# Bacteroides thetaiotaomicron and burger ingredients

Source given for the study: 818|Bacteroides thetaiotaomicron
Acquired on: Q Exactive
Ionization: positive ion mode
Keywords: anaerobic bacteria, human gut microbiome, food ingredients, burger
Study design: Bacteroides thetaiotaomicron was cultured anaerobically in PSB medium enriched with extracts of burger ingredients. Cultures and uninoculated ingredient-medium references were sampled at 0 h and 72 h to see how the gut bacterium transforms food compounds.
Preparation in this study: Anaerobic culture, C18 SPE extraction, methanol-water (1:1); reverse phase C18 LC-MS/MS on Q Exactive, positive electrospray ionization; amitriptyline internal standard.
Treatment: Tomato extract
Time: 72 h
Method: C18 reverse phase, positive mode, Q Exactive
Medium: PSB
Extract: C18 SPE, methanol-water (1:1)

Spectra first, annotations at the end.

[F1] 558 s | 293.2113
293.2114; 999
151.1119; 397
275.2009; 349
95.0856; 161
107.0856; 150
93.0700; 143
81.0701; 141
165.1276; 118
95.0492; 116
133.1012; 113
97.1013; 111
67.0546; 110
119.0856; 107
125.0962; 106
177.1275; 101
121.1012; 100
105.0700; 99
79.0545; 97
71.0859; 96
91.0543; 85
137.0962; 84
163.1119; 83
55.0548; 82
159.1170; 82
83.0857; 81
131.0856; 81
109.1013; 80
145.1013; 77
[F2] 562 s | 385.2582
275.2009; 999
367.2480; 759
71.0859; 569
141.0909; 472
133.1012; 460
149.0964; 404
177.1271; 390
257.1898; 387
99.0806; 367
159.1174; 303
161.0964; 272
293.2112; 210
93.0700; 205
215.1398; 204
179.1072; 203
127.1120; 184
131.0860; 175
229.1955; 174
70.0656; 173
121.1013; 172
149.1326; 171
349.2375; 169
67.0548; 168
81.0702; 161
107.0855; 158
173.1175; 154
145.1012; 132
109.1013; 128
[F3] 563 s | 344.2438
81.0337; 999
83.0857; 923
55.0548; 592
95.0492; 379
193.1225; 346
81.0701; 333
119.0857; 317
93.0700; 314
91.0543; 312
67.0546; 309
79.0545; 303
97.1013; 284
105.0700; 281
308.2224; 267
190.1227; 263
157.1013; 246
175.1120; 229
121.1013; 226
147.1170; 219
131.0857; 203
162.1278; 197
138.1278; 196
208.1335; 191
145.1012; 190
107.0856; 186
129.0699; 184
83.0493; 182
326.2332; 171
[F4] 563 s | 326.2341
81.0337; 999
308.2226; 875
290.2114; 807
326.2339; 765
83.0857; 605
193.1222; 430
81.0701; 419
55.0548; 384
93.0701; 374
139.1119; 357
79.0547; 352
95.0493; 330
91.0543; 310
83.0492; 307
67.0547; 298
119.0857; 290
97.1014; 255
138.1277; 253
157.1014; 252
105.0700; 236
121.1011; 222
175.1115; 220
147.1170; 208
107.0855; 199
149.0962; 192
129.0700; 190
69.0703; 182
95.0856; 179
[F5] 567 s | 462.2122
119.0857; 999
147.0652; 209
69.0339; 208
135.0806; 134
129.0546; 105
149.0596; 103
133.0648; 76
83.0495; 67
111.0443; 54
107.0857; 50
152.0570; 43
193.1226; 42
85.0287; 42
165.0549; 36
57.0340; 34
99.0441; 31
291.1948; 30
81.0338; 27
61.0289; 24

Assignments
F1 (293.2113): Assigned ions: 275.2009 C18H27O2+, 151.1119 C10H15O+, 107.0856 C8H11+, 95.0856 C7H11+. The ion is C18H29O3+. Possibly formed in the source. (p = 1.00) Possibly an in-source product of F2.
F2 (385.2582): Fragment formulas: 367.2480 C21H35O5+, 275.2009 C18H27O2+. C21H37O6+ fits the precursor and fragments; [M+H]+ of C21H36O6. Structure not assigned.
F3 (344.2438): Ion formula probably C18H34NO5+. This ion alone may not settle the call. (p = 0.73)
F4 (326.2341): Ion formula probably C18H32NO4+. Co-elutes with F3, which gives this ion as a fragment: possibly formed in the source.
F5 (462.2122): Assigned ions: 147.0652 C6H11O4+, 119.0857 C9H11+. Likely formula C24H28O8 ([M+NH4]+, ion C24H32NO8+). (p = 0.98)
